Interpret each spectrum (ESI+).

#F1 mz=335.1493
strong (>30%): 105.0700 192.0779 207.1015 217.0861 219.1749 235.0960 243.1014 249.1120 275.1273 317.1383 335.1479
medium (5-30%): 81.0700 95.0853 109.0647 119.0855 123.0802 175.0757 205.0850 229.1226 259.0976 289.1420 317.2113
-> Ion formula C18H23O6+; adduct and structure open. Confidence 0.99. Elutes at 3.5 min.
Assigned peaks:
81.0700 C6H9+
95.0853 C7H11+
105.0700 C8H9+
109.0647 C7H9O+
119.0855 C9H11+
123.0802 C8H11O+
175.0757 C11H11O2+
192.0779 C11H12O3+•
205.0850 C12H13O3+
207.1015 C12H15O3+
217.0861 C13H13O3+
219.1749 C15H23O+
229.1226 C15H17O2+
235.0960 C13H15O4+
243.1014 C15H15O3+ (C3H8O3 lost)
249.1120 C14H17O4+ (C4H6O2 lost)
259.0976 C15H15O4+ (C3H8O2 lost)
275.1273 C16H19O4+ (C2H4O2 lost)
289.1420 C17H21O4+ (CH2O2 lost)
317.1383 C18H21O5+ (H2O lost)
335.1479 C18H23O6+ (precursor)

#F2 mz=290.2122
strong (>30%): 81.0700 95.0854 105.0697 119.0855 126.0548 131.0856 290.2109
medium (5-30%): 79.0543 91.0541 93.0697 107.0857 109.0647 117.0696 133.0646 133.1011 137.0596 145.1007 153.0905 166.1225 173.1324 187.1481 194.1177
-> Ion formula C18H28NO2+; adduct and structure open. Confidence 0.96. Elutes at 3.3 min.
Assigned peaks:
79.0543 C6H7+
81.0700 C6H9+
91.0541 C7H7+
93.0697 C7H9+
95.0854 C7H11+
105.0697 C8H9+
107.0857 C8H11+
109.0647 C7H9O+
117.0696 C9H9+
119.0855 C9H11+
126.0548 C6H8NO2+
131.0856 C10H11+
133.0646 C9H9O+
133.1011 C10H13+
137.0596 C8H9O2+
145.1007 C11H13+
153.0905 C9H13O2+
166.1225 C10H16NO+
173.1324 C13H17+
187.1481 C14H19+
194.1177 C11H16NO2+ (C7H12 lost)
290.2109 C18H28NO2+ (precursor)

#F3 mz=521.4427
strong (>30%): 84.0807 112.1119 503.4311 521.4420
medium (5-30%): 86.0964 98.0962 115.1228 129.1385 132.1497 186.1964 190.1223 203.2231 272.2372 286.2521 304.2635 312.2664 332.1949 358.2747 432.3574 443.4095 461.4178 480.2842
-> Ion formula C30H57N4O3+; adduct and structure open. This ion alone may not settle the call. Confidence 0.93. Elutes at 3.3 min.
Assigned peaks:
84.0807 C5H10N+
86.0964 C5H12N+
98.0962 C6H12N+
112.1119 C7H14N+
115.1228 C6H15N2+
129.1385 C7H17N2+
132.1497 C6H18N3+
186.1964 C10H24N3+
190.1223 C12H16NO+
203.2231 C10H27N4+
272.2372 C19H30N+
286.2521 C20H32N+
304.2635 C20H34NO+
432.3574 C26H46N3O2+ (C4H11NO lost)
443.4095 C28H51N4+ (C2H6O3 lost)
503.4311 C30H55N4O2+ (H2O lost)
521.4420 C30H57N4O3+ (precursor)

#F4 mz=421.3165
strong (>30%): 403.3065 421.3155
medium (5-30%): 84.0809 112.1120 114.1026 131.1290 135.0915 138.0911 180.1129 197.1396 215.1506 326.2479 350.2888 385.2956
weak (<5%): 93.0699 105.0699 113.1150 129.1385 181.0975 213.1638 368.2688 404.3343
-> Best ion formula, uncertain: C23H41N4O3+. Confidence 0.82. Elutes at 3.5 min.
Assigned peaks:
84.0809 C5H10N+
93.0699 C7H9+
105.0699 C8H9+
112.1120 C7H14N+
114.1026 C5H12N3+
129.1385 C7H17N2+
131.1290 C5H15N4+
135.0915 C8H11N2+
138.0911 C8H12NO+
180.1129 C9H14N3O+
181.0975 C9H13N2O2+
197.1396 C9H17N4O+
213.1638 C16H21+
215.1506 C9H19N4O2+
326.2479 C22H32NO+ (CH9N3O2 lost)
368.2688 C23H34N3O+ (2 H2O + NH3 lost)
385.2956 C23H37N4O+ (2 H2O lost)
403.3065 C23H39N4O2+ (H2O lost)
421.3155 C23H41N4O3+ (precursor)

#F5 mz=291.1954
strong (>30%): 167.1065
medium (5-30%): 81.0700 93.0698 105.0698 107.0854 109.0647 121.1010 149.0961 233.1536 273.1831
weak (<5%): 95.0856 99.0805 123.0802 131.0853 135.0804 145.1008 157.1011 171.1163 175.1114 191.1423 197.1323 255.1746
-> Ion formula C18H27O3+; adduct and structure open. Confidence 1.00. Elutes at 3.4 min.
Assigned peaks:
81.0700 C6H9+
93.0698 C7H9+
95.0856 C7H11+
105.0698 C8H9+
107.0854 C8H11+
109.0647 C7H9O+
121.1010 C9H13+
135.0804 C9H11O+
149.0961 C10H13O+
167.1065 C10H15O2+
197.1323 C15H17+ (C3H10O3 lost)
233.1536 C15H21O2+ (C3H6O lost)
273.1831 C18H25O2+ (H2O lost)

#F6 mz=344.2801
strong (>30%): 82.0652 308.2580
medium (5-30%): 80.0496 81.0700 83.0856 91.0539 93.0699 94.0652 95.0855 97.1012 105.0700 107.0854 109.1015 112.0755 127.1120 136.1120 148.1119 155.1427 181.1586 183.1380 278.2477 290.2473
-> Ion formula C19H38NO4+; adduct and structure open. Confidence 1.00. Elutes at 3.3 min.
Assigned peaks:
80.0496 C5H6N+
81.0700 C6H9+
82.0652 C5H8N+
83.0856 C6H11+
91.0539 C7H7+
93.0699 C7H9+
94.0652 C6H8N+
95.0855 C7H11+
97.1012 C7H13+
105.0700 C8H9+
107.0854 C8H11+
109.1015 C8H13+
112.0755 C6H10NO+
127.1120 C8H15O+
136.1120 C9H14N+
148.1119 C10H14N+
155.1427 C10H19O+
181.1586 C12H21O+
183.1380 C11H19O2+
278.2477 C18H32NO+ (CH6O3 lost)
290.2473 C19H32NO+ (3 H2O lost)
308.2580 C19H34NO2+ (2 H2O lost)

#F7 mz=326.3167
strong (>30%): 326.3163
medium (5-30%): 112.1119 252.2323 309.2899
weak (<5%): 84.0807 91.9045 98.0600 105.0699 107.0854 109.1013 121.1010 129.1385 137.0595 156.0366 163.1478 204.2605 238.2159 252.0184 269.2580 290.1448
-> Likely formula C19H39N3O ([M+H]+, ion C19H40N3O+). Class: Carboximidic acids and derivatives. Confidence 1.00. Elutes at 3.4 min.
Assigned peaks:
84.0807 C5H10N+
98.0600 C5H8NO+
109.1013 C8H13+
112.1119 C7H14N+
121.1010 C9H13+
129.1385 C7H17N2+
163.1478 C12H19+
238.2159 C15H28NO+ (C4H12N2 lost)
252.2323 C16H30NO+ (C3H10N2 lost)
269.2580 C16H33N2O+ (C3H7N lost)
309.2899 C19H37N2O+ (NH3 lost)
326.3163 C19H40N3O+ (precursor)

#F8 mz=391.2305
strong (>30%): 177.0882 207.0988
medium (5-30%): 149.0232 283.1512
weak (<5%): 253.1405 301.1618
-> C15H30N6O6, seen as [M+H]+. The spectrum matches Hexa(methoxymethyl)melamine, COCN(COC)c1nc(N(COC)COC)nc(N(COC)COC)n1 (MSI level 2). Stereochemistry is not determined. Elutes at 3.5 min.
Assigned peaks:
177.0882 C7H9N6+
207.0988 C8H11N6O+
253.1405 C9H21N2O6+
283.1512 C13H21N3O4+•
301.1618 C11H21N6O4+ (C4H10O2 lost)

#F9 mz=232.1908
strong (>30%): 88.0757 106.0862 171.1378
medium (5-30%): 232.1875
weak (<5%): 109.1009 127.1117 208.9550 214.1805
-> Ion formula C12H26NO3+; adduct and structure open. Confidence 1.00. Elutes at 3.3 min.
Assigned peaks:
88.0757 C4H10NO+
106.0862 C4H12NO2+
171.1378 C10H19O2+ (C2H7NO lost)
214.1805 C12H24NO2+ (H2O lost)

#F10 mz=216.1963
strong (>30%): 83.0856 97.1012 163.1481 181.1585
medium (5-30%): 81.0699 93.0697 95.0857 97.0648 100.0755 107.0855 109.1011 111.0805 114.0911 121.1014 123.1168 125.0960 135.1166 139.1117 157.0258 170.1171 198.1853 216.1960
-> Ion formula C12H26NO2+; adduct and structure open. Confidence 1.00. Elutes at 3.4 min.
Assigned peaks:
81.0699 C6H9+
83.0856 C6H11+
93.0697 C7H9+
95.0857 C7H11+
97.0648 C6H9O+
97.1012 C7H13+
100.0755 C5H10NO+
107.0855 C8H11+
109.1011 C8H13+
111.0805 C7H11O+
114.0911 C6H12NO+
121.1014 C9H13+ (C3H13NO2 lost)
123.1168 C9H15+ (C3H11NO2 lost)
135.1166 C10H15+ (C2H11NO2 lost)
139.1117 C9H15O+ (C3H11NO lost)
163.1481 C12H19+ (2 H2O + NH3 lost)
181.1585 C12H21O+ (H2O + NH3 lost)
198.1853 C12H24NO+ (H2O lost)
216.1960 C12H26NO2+ (precursor)

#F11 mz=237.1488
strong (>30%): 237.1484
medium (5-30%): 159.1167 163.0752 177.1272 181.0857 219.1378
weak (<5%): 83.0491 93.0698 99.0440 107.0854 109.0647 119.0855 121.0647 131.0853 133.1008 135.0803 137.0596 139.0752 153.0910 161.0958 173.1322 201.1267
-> Ion formula C14H21O3+; adduct and structure open. Confidence 1.00. Elutes at 3.3 min.
Assigned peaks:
83.0491 C5H7O+
93.0698 C7H9+
99.0440 C5H7O2+
107.0854 C8H11+
109.0647 C7H9O+
119.0855 C9H11+
121.0647 C8H9O+
131.0853 C10H11+
133.1008 C10H13+
135.0803 C9H11O+
137.0596 C8H9O2+
139.0752 C8H11O2+ (C6H10O lost)
153.0910 C9H13O2+ (C5H8O lost)
159.1167 C12H15+ (C2H6O3 lost)
161.0958 C11H13O+ (C3H8O2 lost)
163.0752 C10H11O2+ (C4H10O lost)
173.1322 C13H17+ (CH2O2 + H2O lost)
177.1272 C12H17O+ (C2H4O2 lost)
181.0857 C10H13O3+ (C4H8 lost)
201.1267 C14H17O+ (2 H2O lost)
219.1378 C14H19O2+ (H2O lost)
237.1484 C14H21O3+ (precursor)

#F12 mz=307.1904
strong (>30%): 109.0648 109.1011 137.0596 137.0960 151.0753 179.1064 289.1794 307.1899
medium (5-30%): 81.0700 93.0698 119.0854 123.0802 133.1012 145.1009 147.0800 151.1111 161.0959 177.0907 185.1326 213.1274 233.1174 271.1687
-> Ion formula C18H27O4+; adduct and structure open. Confidence 0.99. Elutes at 3.3 min.
Assigned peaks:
81.0700 C6H9+
93.0698 C7H9+
109.0648 C7H9O+
109.1011 C8H13+
119.0854 C9H11+
123.0802 C8H11O+
133.1012 C10H13+
137.0596 C8H9O2+
137.0960 C9H13O+
145.1009 C11H13+
147.0800 C10H11O+
151.0753 C9H11O2+
151.1111 C10H15O+
161.0959 C11H13O+
177.0907 C11H13O2+
179.1064 C11H15O2+
185.1326 C14H17+
213.1274 C15H17O+ (C3H10O3 lost)
233.1174 C14H17O3+ (C4H10O lost)
271.1687 C18H23O2+ (2 H2O lost)
289.1794 C18H25O3+ (H2O lost)
307.1899 C18H27O4+ (precursor)

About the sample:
Organism or sample type: Tunicata
MS platform: Q Exactive
Preparation in this study: Frozen tunicate tissue extracted with dichloromethane-methanol (2:1); reverse phase C18 LC, ESI positive, Q Exactive.
Material: tunicate tissue
Extract: dichloromethane-methanol (2:1)
Method: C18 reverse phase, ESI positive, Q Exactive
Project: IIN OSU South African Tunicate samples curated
